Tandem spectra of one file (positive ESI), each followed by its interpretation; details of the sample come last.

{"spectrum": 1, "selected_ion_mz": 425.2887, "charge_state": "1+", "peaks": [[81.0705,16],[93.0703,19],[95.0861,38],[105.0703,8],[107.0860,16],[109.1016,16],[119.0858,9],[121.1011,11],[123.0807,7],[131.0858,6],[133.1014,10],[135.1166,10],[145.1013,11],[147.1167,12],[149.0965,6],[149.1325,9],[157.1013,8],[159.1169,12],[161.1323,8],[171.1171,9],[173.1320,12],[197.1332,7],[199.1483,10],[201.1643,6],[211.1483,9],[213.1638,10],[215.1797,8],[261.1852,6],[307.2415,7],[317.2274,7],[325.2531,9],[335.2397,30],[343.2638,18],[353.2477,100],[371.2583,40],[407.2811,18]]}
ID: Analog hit: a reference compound | CC(CCC(=O)O)C1CCC2C3C(=O)C(O)C4CC(O)CCC4(C)C3CCC12C | [M+H]+ | delta +18.0106 | +H2O. 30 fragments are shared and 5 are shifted. That gives C24H41O6+. Probably water added: a hydrated form, or a less dehydrated ion of the same compound; the site is not known. Treat the relationship as a lead only. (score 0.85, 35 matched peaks). Observed at 5.2 min.
Peaks: 81.0705 = C6H9+; 93.0703 = C7H9+; 95.0861 = C7H11+; 105.0703 = C8H9+; 107.0860 = C8H11+; 109.1016 = C8H13+; 119.0858 = C9H11+; 123.0807 = C8H11O+; 131.0858 = C10H11+; 145.1013 = C11H13+; 149.0965 = C10H13O+; 149.1325 = C11H17+; 157.1013 = C12H13+; 159.1169 = C12H15+; 161.1323 = C12H17+; 171.1171 = C13H15+; 173.1320 = C13H17+; 197.1332 = C15H17+; 199.1483 = C15H19+; 211.1483 = C16H19+; 325.2531 = C23H33O+; 343.2638 = C23H35O2+ (loss of CH6O4); 353.2477 = C24H33O2+ (loss of H8O4); 371.2583 = C24H35O3+ (loss of 3 H2O); 407.2811 = C24H39O5+ (loss of H2O)

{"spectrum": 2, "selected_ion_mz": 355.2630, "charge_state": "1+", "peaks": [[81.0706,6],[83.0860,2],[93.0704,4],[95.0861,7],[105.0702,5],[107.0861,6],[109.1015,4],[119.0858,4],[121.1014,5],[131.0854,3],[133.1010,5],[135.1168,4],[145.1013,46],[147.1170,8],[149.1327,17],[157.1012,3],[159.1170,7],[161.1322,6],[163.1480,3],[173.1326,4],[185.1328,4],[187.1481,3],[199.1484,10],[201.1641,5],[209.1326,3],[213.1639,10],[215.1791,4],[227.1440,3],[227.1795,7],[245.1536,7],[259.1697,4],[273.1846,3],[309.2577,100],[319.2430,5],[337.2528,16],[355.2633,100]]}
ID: The ion is C24H35O2+. Likely class: Steroids and steroid derivatives. May be an in-source fragment. (p = 1.00). Observed at 5.5 min.
Peaks: 81.0706 = C6H9+; 95.0861 = C7H11+; 105.0702 = C8H9+; 107.0861 = C8H11+; 109.1015 = C8H13+; 119.0858 = C9H11+; 145.1013 = C11H13+; 149.1327 = C11H17+; 159.1170 = C12H15+; 161.1322 = C12H17+; 173.1326 = C13H17+; 199.1484 = C15H19+; 201.1641 = C15H21+; 213.1639 = C16H21+; 215.1791 = C16H23+; 227.1795 = C17H23+; 245.1536 = C16H21O2+; 259.1697 = C17H23O2+ (loss of C7H12); 309.2577 = C23H33+ (loss of CH2O2); 319.2430 = C24H31+ (loss of 2 H2O); 337.2528 = C24H33O+ (loss of H2O); 355.2633 = C24H35O2+ (precursor)

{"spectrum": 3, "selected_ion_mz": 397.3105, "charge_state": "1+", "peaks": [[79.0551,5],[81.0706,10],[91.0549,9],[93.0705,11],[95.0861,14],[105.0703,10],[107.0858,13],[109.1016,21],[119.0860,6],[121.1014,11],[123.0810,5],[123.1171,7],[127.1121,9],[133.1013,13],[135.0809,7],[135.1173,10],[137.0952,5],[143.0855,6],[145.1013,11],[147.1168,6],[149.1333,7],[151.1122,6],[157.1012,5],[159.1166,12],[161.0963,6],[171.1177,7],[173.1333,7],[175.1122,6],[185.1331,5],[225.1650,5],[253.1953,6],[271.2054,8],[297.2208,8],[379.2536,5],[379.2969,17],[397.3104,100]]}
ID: The ion is C27H41O2+. (p = 1.00). Observed at 5.3 min.
Peaks: 79.0551 = C6H7+; 81.0706 = C6H9+; 91.0549 = C7H7+; 93.0705 = C7H9+; 95.0861 = C7H11+; 105.0703 = C8H9+; 107.0858 = C8H11+; 109.1016 = C8H13+; 119.0860 = C9H11+; 123.0810 = C8H11O+; 123.1171 = C9H15+; 127.1121 = C8H15O+; 135.0809 = C9H11O+; 143.0855 = C11H11+; 145.1013 = C11H13+; 149.1333 = C11H17+; 151.1122 = C10H15O+; 157.1012 = C12H13+; 159.1166 = C12H15+; 161.0963 = C11H13O+; 171.1177 = C13H15+; 173.1333 = C13H17+; 175.1122 = C12H15O+; 185.1331 = C14H17+; 225.1650 = C17H21+; 253.1953 = C19H25+; 271.2054 = C19H27O+; 397.3104 = C27H41O2+ (precursor)
Possible structures (probability): Calcitetrol, C=C1C(=CC=C2CCCC3(C)C2CCC3C(C)CCC(O)C(C)(C)O)CC(O)CC1O as [M+H-2H2O]+, p=0.07; delta7-Dafachronic acid, CC(CCCC(C)C1CCC2C3=CCC4CC(=O)CCC4(C)C3CCC21C)C(=O)O as [M+H-H2O]+, p=0.03; other, p=0.90

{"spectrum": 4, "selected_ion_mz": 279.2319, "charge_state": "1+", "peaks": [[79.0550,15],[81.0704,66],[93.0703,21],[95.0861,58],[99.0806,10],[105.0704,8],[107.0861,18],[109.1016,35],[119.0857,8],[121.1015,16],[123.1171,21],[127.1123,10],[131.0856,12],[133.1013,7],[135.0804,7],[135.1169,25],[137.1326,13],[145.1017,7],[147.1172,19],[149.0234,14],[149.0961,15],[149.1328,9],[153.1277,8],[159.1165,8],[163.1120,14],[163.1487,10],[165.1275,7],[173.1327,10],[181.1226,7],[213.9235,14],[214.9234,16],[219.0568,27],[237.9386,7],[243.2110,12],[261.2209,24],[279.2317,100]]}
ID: The ion is C18H31O2+. (p = 1.00). Observed at 5.6 min.
Peaks: 79.0550 = C6H7+; 81.0704 = C6H9+; 93.0703 = C7H9+; 95.0861 = C7H11+; 99.0806 = C6H11O+; 105.0704 = C8H9+; 107.0861 = C8H11+; 109.1016 = C8H13+; 119.0857 = C9H11+; 123.1171 = C9H15+; 127.1123 = C8H15O+; 131.0856 = C10H11+; 135.0804 = C9H11O+; 137.1326 = C10H17+; 145.1017 = C11H13+; 149.0961 = C10H13O+; 149.1328 = C11H17+; 153.1277 = C10H17O+; 163.1120 = C11H15O+; 163.1487 = C12H19+; 165.1275 = C11H17O+; 181.1226 = C11H17O2+ (loss of C7H14); 243.2110 = C18H27+ (loss of 2 H2O); 279.2317 = C18H31O2+ (precursor)

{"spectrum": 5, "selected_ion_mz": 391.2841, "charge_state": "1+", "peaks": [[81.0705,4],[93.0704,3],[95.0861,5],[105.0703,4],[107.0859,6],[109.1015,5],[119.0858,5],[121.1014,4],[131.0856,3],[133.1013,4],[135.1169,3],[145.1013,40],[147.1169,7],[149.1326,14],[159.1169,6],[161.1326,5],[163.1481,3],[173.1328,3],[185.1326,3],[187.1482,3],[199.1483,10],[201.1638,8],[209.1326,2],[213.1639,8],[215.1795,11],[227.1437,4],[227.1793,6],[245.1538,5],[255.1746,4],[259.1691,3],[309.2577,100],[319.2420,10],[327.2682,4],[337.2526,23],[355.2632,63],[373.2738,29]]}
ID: C24H38O4, seen as [M+H]+. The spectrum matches 12-Ketolithocholic acid, CC(CCC(=O)O)C1CCC2C3CCC4CC(O)CCC4(C)C3CC(=O)C12C (MSI level 2). (Steroids and steroid derivatives). Observed at 5.5 min.
Peaks: 81.0705 = C6H9+; 93.0704 = C7H9+; 95.0861 = C7H11+; 105.0703 = C8H9+; 107.0859 = C8H11+; 109.1015 = C8H13+; 119.0858 = C9H11+; 131.0856 = C10H11+; 145.1013 = C11H13+; 149.1326 = C11H17+; 159.1169 = C12H15+; 161.1326 = C12H17+; 163.1481 = C12H19+; 173.1328 = C13H17+; 185.1326 = C14H17+; 187.1482 = C14H19+; 199.1483 = C15H19+; 201.1638 = C15H21+; 209.1326 = C16H17+; 213.1639 = C16H21+; 215.1795 = C16H23+; 227.1793 = C17H23+; 245.1538 = C16H21O2+; 259.1691 = C17H23O2+; 309.2577 = C23H33+ (loss of CH6O4); 319.2420 = C24H31+ (loss of H8O4); 327.2682 = C23H35O+ (loss of CH2O2 + H2O); 337.2526 = C24H33O+ (loss of 3 H2O); 355.2632 = C24H35O2+ (loss of 2 H2O); 373.2738 = C24H37O3+ (loss of H2O)

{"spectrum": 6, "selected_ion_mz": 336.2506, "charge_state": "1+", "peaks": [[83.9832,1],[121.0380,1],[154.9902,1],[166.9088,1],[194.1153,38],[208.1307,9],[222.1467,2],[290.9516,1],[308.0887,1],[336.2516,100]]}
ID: The ion is C18H35NNaO3+. (p = 0.91). Observed at 5.4 min.
Peaks: 194.1153 = C9H17NNaO2+; 208.1307 = C10H19NNaO2+; 336.2516 = C18H35NNaO3+ (precursor)

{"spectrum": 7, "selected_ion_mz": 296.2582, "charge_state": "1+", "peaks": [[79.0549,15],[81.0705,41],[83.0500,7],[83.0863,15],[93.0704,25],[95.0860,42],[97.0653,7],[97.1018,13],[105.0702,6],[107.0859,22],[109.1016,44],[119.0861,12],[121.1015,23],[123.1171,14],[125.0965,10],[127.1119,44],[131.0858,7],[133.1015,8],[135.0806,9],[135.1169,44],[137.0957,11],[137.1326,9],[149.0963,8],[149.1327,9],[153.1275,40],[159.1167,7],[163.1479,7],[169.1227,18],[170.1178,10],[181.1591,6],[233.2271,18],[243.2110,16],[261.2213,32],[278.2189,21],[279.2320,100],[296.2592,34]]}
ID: The ion is C18H34NO2+. (p = 0.98). Observed at 5.5 min.
Peaks: 79.0549 = C6H7+; 81.0705 = C6H9+; 83.0500 = C5H7O+; 83.0863 = C6H11+; 93.0704 = C7H9+; 95.0860 = C7H11+; 97.0653 = C6H9O+; 97.1018 = C7H13+; 105.0702 = C8H9+; 107.0859 = C8H11+; 109.1016 = C8H13+; 119.0861 = C9H11+; 123.1171 = C9H15+; 125.0965 = C8H13O+; 127.1119 = C8H15O+; 131.0858 = C10H11+; 135.0806 = C9H11O+; 137.0957 = C9H13O+; 137.1326 = C10H17+; 149.0963 = C10H13O+; 149.1327 = C11H17+; 153.1275 = C10H17O+; 159.1167 = C12H15+; 163.1479 = C12H19+; 169.1227 = C10H17O2+; 170.1178 = C9H16NO2+; 181.1591 = C12H21O+; 233.2271 = C17H29+ (loss of CH5NO2); 243.2110 = C18H27+ (loss of 2 H2O + NH3); 261.2213 = C18H29O+ (loss of H2O + NH3); 279.2320 = C18H31O2+ (loss of NH3); 296.2592 = C18H34NO2+ (precursor)

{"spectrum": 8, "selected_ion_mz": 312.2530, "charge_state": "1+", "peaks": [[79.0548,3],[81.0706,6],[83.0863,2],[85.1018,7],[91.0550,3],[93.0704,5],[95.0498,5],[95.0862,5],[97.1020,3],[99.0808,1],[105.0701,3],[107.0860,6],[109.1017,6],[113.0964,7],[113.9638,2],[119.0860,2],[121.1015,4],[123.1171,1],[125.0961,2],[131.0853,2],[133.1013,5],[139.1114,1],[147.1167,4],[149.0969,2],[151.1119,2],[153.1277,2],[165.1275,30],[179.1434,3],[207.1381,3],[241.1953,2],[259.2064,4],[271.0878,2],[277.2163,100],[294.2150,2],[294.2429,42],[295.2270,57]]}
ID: The ion is C18H34NO3+. (p = 1.00). Observed at 5.5 min.
Peaks: 81.0706 = C6H9+; 85.1018 = C6H13+; 93.0704 = C7H9+; 95.0498 = C6H7O+; 95.0862 = C7H11+; 107.0860 = C8H11+; 109.1017 = C8H13+; 113.0964 = C7H13O+; 165.1275 = C11H17O+; 277.2163 = C18H29O2+ (loss of H2O + NH3); 294.2429 = C18H32NO2+ (loss of H2O); 295.2270 = C18H31O3+ (loss of NH3)

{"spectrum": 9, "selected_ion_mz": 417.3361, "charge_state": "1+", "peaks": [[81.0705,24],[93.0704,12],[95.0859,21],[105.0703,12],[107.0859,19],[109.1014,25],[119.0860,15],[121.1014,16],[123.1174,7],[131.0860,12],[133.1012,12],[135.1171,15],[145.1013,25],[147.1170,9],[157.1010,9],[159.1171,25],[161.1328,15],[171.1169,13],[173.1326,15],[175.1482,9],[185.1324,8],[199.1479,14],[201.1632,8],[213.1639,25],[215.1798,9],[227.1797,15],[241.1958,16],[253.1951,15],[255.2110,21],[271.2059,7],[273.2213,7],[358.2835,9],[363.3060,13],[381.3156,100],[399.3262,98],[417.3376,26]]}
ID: The ion is C27H45O3+. Likely class: Steroids and steroid derivatives. (p = 1.00). Observed at 5.3 min.
Peaks: 81.0705 = C6H9+; 93.0704 = C7H9+; 95.0859 = C7H11+; 105.0703 = C8H9+; 107.0859 = C8H11+; 109.1014 = C8H13+; 119.0860 = C9H11+; 123.1174 = C9H15+; 131.0860 = C10H11+; 145.1013 = C11H13+; 157.1010 = C12H13+; 159.1171 = C12H15+; 161.1328 = C12H17+; 171.1169 = C13H15+; 173.1326 = C13H17+; 175.1482 = C13H19+; 185.1324 = C14H17+; 199.1479 = C15H19+; 213.1639 = C16H21+; 215.1798 = C16H23+; 227.1797 = C17H23+; 241.1958 = C18H25+; 255.2110 = C19H27+; 271.2059 = C19H27O+; 273.2213 = C19H29O+; 363.3060 = C27H39+ (loss of 3 H2O); 381.3156 = C27H41O+ (loss of 2 H2O); 399.3262 = C27H43O2+ (loss of H2O); 417.3376 = C27H45O3+ (precursor)

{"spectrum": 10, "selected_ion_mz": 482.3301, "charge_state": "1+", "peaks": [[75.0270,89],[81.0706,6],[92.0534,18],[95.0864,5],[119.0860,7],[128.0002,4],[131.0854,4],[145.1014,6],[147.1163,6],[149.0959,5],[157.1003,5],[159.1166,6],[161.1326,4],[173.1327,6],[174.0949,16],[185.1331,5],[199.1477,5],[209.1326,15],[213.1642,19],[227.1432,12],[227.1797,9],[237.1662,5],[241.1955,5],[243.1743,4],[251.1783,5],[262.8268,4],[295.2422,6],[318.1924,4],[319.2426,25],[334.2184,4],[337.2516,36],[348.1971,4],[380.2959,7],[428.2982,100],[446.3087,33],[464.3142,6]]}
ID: Likely formula C27H47NO4S ([M+H]+, ion C27H48NO4S+). Likely class: Steroids and steroid derivatives. (p = 0.96). Observed at 5.3 min.
Peaks: 75.0270 = C3H7S+; 81.0706 = C6H9+; 92.0534 = C3H10NS+; 95.0864 = C7H11+; 119.0860 = C9H11+; 131.0854 = C10H11+; 145.1014 = C11H13+; 149.0959 = C10H13O+; 159.1166 = C12H15+; 161.1326 = C12H17+; 173.1327 = C13H17+; 174.0949 = C8H16NOS+; 185.1331 = C14H17+; 199.1477 = C15H19+; 209.1326 = C16H17+; 213.1642 = C16H21+; 227.1432 = C16H19O+; 227.1797 = C17H23+; 241.1955 = C18H25+; 243.1743 = C17H23O+; 319.2426 = C24H31+; 380.2959 = C26H38NO+; 428.2982 = C27H42NOS+ (loss of 3 H2O); 446.3087 = C27H44NO2S+ (loss of 2 H2O)
Possible structures for C27H47NO4S [M+H]+ (probability): CSCCNC(=O)CCC(C)C1CCC2C3C(O)CC4CC(O)CCC4(C)C3CC(O)C12C, p=0.45; CSCCNC(=O)CCC(C)C1CCC2C3C(O)C(O)C4CC(O)CCC4(C)C3CCC12C, p=0.14; CSCCNC(=O)CCC(C)C1C(O)CC2C3C(O)CC4CC(O)CCC4(C)C3CCC21C (in silico), p=0.03; other, p=0.38

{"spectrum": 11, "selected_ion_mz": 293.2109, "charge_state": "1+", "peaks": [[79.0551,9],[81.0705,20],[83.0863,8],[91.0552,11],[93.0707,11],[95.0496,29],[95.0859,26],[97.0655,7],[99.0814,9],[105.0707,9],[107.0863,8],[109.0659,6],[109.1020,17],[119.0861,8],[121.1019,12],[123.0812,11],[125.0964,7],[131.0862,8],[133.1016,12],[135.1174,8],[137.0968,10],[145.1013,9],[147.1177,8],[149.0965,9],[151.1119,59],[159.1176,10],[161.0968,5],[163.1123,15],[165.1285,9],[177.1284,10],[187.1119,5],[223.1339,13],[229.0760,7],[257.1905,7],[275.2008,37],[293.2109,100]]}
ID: The ion is C18H29O3+. Likely class: Fatty Acyls. (p = 1.00). Observed at 5.3 min.
Peaks: 79.0551 = C6H7+; 81.0705 = C6H9+; 83.0863 = C6H11+; 91.0552 = C7H7+; 93.0707 = C7H9+; 95.0496 = C6H7O+; 95.0859 = C7H11+; 97.0655 = C6H9O+; 99.0814 = C6H11O+; 105.0707 = C8H9+; 107.0863 = C8H11+; 109.0659 = C7H9O+; 109.1020 = C8H13+; 119.0861 = C9H11+; 123.0812 = C8H11O+; 125.0964 = C8H13O+; 131.0862 = C10H11+; 137.0968 = C9H13O+; 145.1013 = C11H13+; 149.0965 = C10H13O+; 151.1119 = C10H15O+; 159.1176 = C12H15+; 161.0968 = C11H13O+; 163.1123 = C11H15O+; 165.1285 = C11H17O+; 177.1284 = C12H17O+; 223.1339 = C13H19O3+ (loss of C5H10); 257.1905 = C18H25O+ (loss of 2 H2O); 275.2008 = C18H27O2+ (loss of H2O); 293.2109 = C18H29O3+ (precursor)

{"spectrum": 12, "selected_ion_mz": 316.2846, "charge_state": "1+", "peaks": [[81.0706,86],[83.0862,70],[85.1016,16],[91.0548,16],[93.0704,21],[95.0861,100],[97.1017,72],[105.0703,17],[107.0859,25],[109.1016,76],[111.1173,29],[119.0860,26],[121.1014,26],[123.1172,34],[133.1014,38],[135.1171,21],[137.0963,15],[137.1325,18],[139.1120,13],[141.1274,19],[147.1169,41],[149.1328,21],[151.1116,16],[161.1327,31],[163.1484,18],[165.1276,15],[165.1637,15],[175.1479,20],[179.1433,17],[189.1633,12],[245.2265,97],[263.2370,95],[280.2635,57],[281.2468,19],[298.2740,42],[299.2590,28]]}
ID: The ion is C18H38NO3+. (p = 1.00). Observed at 5.4 min.
Peaks: 81.0706 = C6H9+; 83.0862 = C6H11+; 85.1016 = C6H13+; 91.0548 = C7H7+; 93.0704 = C7H9+; 95.0861 = C7H11+; 97.1017 = C7H13+; 105.0703 = C8H9+; 107.0859 = C8H11+; 109.1016 = C8H13+; 111.1173 = C8H15+; 119.0860 = C9H11+; 123.1172 = C9H15+; 137.0963 = C9H13O+; 137.1325 = C10H17+; 139.1120 = C9H15O+; 141.1274 = C9H17O+; 149.1328 = C11H17+; 151.1116 = C10H15O+; 161.1327 = C12H17+; 163.1484 = C12H19+; 165.1276 = C11H17O+; 165.1637 = C12H21+; 245.2265 = C18H29+ (loss of H9NO3); 263.2370 = C18H31O+ (loss of 2 H2O + NH3); 280.2635 = C18H34NO+ (loss of 2 H2O); 298.2740 = C18H36NO2+ (loss of H2O); 299.2590 = C18H35O3+ (loss of NH3)

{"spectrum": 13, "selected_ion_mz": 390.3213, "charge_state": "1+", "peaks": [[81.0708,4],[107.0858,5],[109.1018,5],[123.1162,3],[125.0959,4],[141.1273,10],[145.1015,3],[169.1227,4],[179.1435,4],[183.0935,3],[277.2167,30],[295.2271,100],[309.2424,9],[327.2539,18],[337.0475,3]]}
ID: Tentative composition C21H44NO5+. (p = 0.67). Observed at 5.7 min.
Peaks: 81.0708 = C6H9+; 107.0858 = C8H11+; 109.1018 = C8H13+; 125.0959 = C8H13O+; 141.1273 = C9H17O+; 277.2167 = C18H29O2+; 295.2271 = C18H31O3+ (loss of C3H13NO2); 309.2424 = C19H33O3+ (loss of C2H11NO2); 327.2539 = C19H35O4+ (loss of C2H9NO)

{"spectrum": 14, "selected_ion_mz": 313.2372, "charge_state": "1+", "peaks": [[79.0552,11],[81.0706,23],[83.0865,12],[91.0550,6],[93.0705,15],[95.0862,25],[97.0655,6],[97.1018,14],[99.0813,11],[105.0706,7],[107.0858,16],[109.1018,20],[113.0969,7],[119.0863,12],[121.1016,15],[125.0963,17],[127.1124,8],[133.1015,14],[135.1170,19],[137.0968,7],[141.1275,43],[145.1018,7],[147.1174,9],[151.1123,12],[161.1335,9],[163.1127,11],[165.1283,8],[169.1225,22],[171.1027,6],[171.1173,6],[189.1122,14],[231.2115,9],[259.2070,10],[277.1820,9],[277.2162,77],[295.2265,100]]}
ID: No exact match. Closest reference: FA 18:2;O3 ([M+H-H2O]+ 311.2217), shifted by +2.0157 (+H2). 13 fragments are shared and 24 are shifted. That gives C18H33O4+. The link is tentative. Observed at 5.3 min.
Peaks: 79.0552 = C6H7+; 81.0706 = C6H9+; 83.0865 = C6H11+; 91.0550 = C7H7+; 93.0705 = C7H9+; 95.0862 = C7H11+; 97.0655 = C6H9O+; 97.1018 = C7H13+; 99.0813 = C6H11O+; 105.0706 = C8H9+; 107.0858 = C8H11+; 109.1018 = C8H13+; 113.0969 = C7H13O+; 119.0863 = C9H11+; 125.0963 = C8H13O+; 127.1124 = C8H15O+; 137.0968 = C9H13O+; 145.1018 = C11H13+; 151.1123 = C10H15O+; 161.1335 = C12H17+; 163.1127 = C11H15O+; 165.1283 = C11H17O+; 171.1173 = C13H15+; 231.2115 = C17H27+ (loss of CH6O4); 259.2070 = C18H27O+ (loss of 3 H2O); 277.2162 = C18H29O2+ (loss of 2 H2O); 295.2265 = C18H31O3+ (loss of H2O)

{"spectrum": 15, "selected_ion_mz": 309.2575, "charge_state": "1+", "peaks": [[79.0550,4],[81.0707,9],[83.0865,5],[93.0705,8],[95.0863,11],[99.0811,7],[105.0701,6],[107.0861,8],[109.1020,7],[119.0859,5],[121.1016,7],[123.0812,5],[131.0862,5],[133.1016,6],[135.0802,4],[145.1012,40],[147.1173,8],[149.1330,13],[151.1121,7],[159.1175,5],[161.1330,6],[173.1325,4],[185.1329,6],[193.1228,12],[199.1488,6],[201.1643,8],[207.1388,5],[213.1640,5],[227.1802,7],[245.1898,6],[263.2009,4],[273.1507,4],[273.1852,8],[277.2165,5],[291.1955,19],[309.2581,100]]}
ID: The ion is C23H33+. May be an in-source fragment. (p = 0.95). Observed at 5.5 min.
Peaks: 79.0550 = C6H7+; 81.0707 = C6H9+; 83.0865 = C6H11+; 93.0705 = C7H9+; 95.0863 = C7H11+; 105.0701 = C8H9+; 107.0861 = C8H11+; 109.1020 = C8H13+; 119.0859 = C9H11+; 131.0862 = C10H11+; 145.1012 = C11H13+; 149.1330 = C11H17+; 159.1175 = C12H15+; 161.1330 = C12H17+; 173.1325 = C13H17+; 185.1329 = C14H17+; 199.1488 = C15H19+; 201.1643 = C15H21+; 213.1640 = C16H21+ (loss of C7H12); 227.1802 = C17H23+ (loss of C6H10); 309.2581 = C23H33+ (precursor)

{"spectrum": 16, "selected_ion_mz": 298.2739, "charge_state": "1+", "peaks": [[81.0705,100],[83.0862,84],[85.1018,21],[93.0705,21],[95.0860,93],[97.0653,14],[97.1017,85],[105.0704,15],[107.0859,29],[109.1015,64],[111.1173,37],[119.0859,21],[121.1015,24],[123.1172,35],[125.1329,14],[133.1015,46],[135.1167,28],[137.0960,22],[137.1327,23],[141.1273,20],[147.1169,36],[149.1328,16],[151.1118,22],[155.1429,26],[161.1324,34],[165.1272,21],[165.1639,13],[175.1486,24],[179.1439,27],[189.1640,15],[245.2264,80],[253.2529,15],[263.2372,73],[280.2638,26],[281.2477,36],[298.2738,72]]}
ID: The ion is C18H36NO2+. Likely class: Fatty Acyls. (p = 1.00). Observed at 5.4 min.
Peaks: 81.0705 = C6H9+; 83.0862 = C6H11+; 85.1018 = C6H13+; 93.0705 = C7H9+; 95.0860 = C7H11+; 97.0653 = C6H9O+; 97.1017 = C7H13+; 105.0704 = C8H9+; 107.0859 = C8H11+; 109.1015 = C8H13+; 111.1173 = C8H15+; 119.0859 = C9H11+; 123.1172 = C9H15+; 125.1329 = C9H17+; 137.0960 = C9H13O+; 137.1327 = C10H17+; 141.1273 = C9H17O+; 149.1328 = C11H17+; 151.1118 = C10H15O+; 155.1429 = C10H19O+; 161.1324 = C12H17+; 165.1639 = C12H21+; 245.2264 = C18H29+ (loss of 2 H2O + NH3); 253.2529 = C17H33O+ (loss of CH3NO); 263.2372 = C18H31O+ (loss of H2O + NH3); 280.2638 = C18H34NO+ (loss of H2O); 281.2477 = C18H33O2+ (loss of NH3); 298.2738 = C18H36NO2+ (precursor)

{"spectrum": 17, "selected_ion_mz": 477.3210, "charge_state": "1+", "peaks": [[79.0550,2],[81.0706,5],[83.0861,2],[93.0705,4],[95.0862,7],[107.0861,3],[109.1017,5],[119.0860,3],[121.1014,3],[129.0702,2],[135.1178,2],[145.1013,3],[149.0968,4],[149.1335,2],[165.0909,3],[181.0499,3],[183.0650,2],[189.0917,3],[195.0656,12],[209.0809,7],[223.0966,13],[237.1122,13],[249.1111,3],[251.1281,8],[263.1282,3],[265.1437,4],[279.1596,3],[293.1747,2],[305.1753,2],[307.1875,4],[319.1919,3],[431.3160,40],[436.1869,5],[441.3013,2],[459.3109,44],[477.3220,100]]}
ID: The ion is C28H45O6+. (p = 0.95). Observed at 5.7 min.
Peaks: 79.0550 = C6H7+; 81.0706 = C6H9+; 83.0861 = C6H11+; 93.0705 = C7H9+; 95.0862 = C7H11+; 107.0861 = C8H11+; 109.1017 = C8H13+; 119.0860 = C9H11+; 129.0702 = C10H9+; 145.1013 = C11H13+; 149.0968 = C10H13O+; 149.1335 = C11H17+; 165.0909 = C10H13O2+; 181.0499 = C9H9O4+; 183.0650 = C9H11O4+; 189.0917 = C12H13O2+; 195.0656 = C10H11O4+; 209.0809 = C11H13O4+; 223.0966 = C12H15O4+; 237.1122 = C13H17O4+; 251.1281 = C14H19O4+; 263.1282 = C15H19O4+; 265.1437 = C15H21O4+; 279.1596 = C16H23O4+; 293.1747 = C17H25O4+; 305.1753 = C18H25O4+; 319.1919 = C19H27O4+; 431.3160 = C27H43O4+ (loss of CH2O2); 441.3013 = C28H41O4+ (loss of 2 H2O); 459.3109 = C28H43O5+ (loss of H2O); 477.3220 = C28H45O6+ (precursor)

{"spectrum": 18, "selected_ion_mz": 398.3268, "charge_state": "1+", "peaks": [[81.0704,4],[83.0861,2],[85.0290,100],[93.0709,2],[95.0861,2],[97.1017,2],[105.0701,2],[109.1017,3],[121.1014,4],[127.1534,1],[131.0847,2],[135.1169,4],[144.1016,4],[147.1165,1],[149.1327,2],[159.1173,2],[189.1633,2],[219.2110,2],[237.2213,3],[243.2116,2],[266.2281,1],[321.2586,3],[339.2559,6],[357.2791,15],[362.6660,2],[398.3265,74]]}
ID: Likely formula C23H44NO4 ([M]+, ion C23H44NO4+). Likely class: Fatty Acyls. (p = 0.98). Observed at 5.5 min.
Peaks: 81.0704 = C6H9+; 85.0290 = C4H5O2+; 398.3265 = C23H44NO4+ (precursor)

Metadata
Species: Mus musculus
Instrument: Q Exactive
Treatment: iron-supplemented diet (0.6% Fe)
Time: day 47
Material: feces
Method: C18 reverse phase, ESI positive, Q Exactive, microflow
Health: healthy
Extract: methanol-water (4:1)
Study: 09182020 Mouse diet study microflow
